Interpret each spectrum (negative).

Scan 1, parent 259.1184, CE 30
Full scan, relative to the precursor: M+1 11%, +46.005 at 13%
{(87.0086 10000) C3H3O3-|(259.1197 8052) precursor|(59.0139 5591) C2H3O2-|(99.0451 2091) C5H7O2-|(57.0348 1978) C3H5O-|(172.0286 1923)|(178.2085 1747)|(213.9912 1687)|(236.0082 1642)|(110.9090 1580)}
Call: Composition C12H19O6-; not identified further. Observed at 90 s.

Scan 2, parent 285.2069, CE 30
{(285.2076 10000) precursor|(87.0087 4026) C3H3O3-|(59.0140 3625) C2H3O2-}
Call: Composition C16H29O4-; not identified further. Observed at 93 s.

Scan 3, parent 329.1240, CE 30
{(59.0140 10000) C2H3O2-|(87.0089 4141) C3H3O3-|(117.9734 1992)|(324.0695 1837)|(113.0267 1675)}
Call: Composition C15H21O8-; not identified further. Observed at 95 s.

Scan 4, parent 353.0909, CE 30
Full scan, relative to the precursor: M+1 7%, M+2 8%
{(59.0138 10000) C2H3O2-|(293.0705 4487) C11H17O7S- (C2H4O2 lost)|(87.0090 817) C3H3O3-|(78.9370 489)|(276.7151 446)}
Call: Precursor ion composition C13H21O9S-; no structure assigned. Observed at 96 s.

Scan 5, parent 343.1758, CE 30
{(59.0137 10000) C2H3O2-|(55.9651 2028)|(305.1050 1941)|(155.0708 1896) C8H11O3-|(222.1197 1886)}
Call: Composition C17H27O7-; not identified further. Observed at 93 s.

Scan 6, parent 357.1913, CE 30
{(59.0138 10000) C2H3O2-|(357.1961 4983) precursor|(87.0085 4207) C3H3O3-|(268.9368 2216)}
Call: Composition C18H29O7-; not identified further. Observed at 93 s.

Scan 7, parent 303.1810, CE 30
{(59.0137 10000) C2H3O2-|(73.0293 2345) C3H5O2-|(239.1851 2081)|(264.7807 2037)|(154.9549 1781)}
Call: Composition C15H27O6-; not identified further. Observed at 94 s.

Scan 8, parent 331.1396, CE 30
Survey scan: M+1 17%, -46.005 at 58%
{(59.0138 10000) C2H3O2-|(271.1194 2145) C13H19O6- (C2H4O2 lost)|(87.0089 1567) C3H3O3-|(113.0615 1093) C6H9O2-|(72.9161 874)|(179.8308 782)}
Call: Composition C15H23O8-; not identified further. Observed at 93 s.

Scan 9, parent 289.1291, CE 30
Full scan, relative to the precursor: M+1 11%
{(59.0138 10000) C2H3O2-|(289.1302 2634) precursor|(113.0611 2306) C6H9O2-|(97.0657 1738) C6H9O-|(211.0981 1667) C11H15O4- (C2H6O3 lost)|(79.0336 1370)|(200.1818 1320)}
Call: Composition C13H21O7-; not identified further. Observed at 90 s.

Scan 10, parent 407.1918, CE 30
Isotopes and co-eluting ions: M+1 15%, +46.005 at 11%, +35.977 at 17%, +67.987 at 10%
{(59.0138 10000) C2H3O2-|(68.8893 6211)|(87.0089 5820) C3H3O3-|(72.9176 5747)}
Call: Composition C18H31O10-; not identified further. Observed at 95 s.

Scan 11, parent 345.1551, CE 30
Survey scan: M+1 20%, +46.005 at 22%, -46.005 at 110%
{(59.0138 10000) C2H3O2-|(345.1547 2327) precursor|(87.0088 2028) C3H3O3-|(113.0602 1992) C6H9O2-|(99.0447 1407) C5H7O2-|(176.0526 1241)}
Call: Composition C16H25O8-; not identified further. Observed at 95 s.

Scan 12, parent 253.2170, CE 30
{(253.2179 10000) precursor|(209.1545 5718) C13H21O2- (C3H8 lost)|(97.0659 1179) C6H9O-|(142.8261 1142)}
Call: Composition C16H29O2-; not identified further. May be an in-source fragment. Observed at 93 s.

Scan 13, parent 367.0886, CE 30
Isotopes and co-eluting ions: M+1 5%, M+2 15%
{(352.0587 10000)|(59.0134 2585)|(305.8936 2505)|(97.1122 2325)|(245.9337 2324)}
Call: Not annotated. Observed at 89 s.

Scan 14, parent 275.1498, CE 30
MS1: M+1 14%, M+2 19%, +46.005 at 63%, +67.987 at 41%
{(59.0138 10000) C2H3O2-|(275.1498 8374) precursor|(143.0712 6455) C7H11O3-|(57.0345 5557) C3H5O-|(254.0993 5259)|(87.0448 4675) C4H7O2-}
Call: Composition C13H23O6-; not identified further. Observed at 93 s.

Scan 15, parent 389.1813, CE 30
{(59.0139 10000) C2H3O2-|(87.0089 1699) C3H3O3-|(99.0453 1451) C5H7O2-|(315.2531 1313)|(97.0654 1110) C6H9O-}
Call: Composition C18H29O9-; not identified further. Observed at 92 s.

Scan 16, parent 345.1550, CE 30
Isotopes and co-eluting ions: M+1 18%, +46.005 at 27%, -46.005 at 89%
{(59.0138 10000) C2H3O2-|(345.1548 3577) precursor|(87.0088 2159) C3H3O3-|(325.9900 1779)}
Call: Composition C16H25O8-; not identified further. Observed at 88 s.

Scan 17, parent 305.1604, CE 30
{(59.0139 10000) C2H3O2-|(141.0170 6338)|(163.8312 2039)|(113.0607 2002) C6H9O2-|(276.8374 1875)}
Call: Composition C14H25O7-; not identified further. Another ion of the same compound would help confirm this. Observed at 95 s.

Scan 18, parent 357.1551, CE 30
{(59.0138 10000) C2H3O2-|(113.0614 5176) C6H9O2-|(339.9170 4500)}
Call: Composition C17H25O8-; not identified further. Observed at 92 s.

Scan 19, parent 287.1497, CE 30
{(59.0139 10000) C2H3O2-|(87.0085 1733) C3H3O3-|(270.0169 1311)|(269.1059 1300)|(171.9635 1265)|(71.8807 1215)}
Call: Composition C14H23O6-; not identified further. Observed at 89 s.

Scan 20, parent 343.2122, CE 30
{(59.0139 10000) C2H3O2-|(87.0450 2429) C4H7O2-|(105.0944 2278)|(173.8026 2225)}
Call: Composition C18H31O6-; not identified further. Observed at 89 s.

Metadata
Acquired on: Thermo Orbitrap ID-X Tribrid
Preparation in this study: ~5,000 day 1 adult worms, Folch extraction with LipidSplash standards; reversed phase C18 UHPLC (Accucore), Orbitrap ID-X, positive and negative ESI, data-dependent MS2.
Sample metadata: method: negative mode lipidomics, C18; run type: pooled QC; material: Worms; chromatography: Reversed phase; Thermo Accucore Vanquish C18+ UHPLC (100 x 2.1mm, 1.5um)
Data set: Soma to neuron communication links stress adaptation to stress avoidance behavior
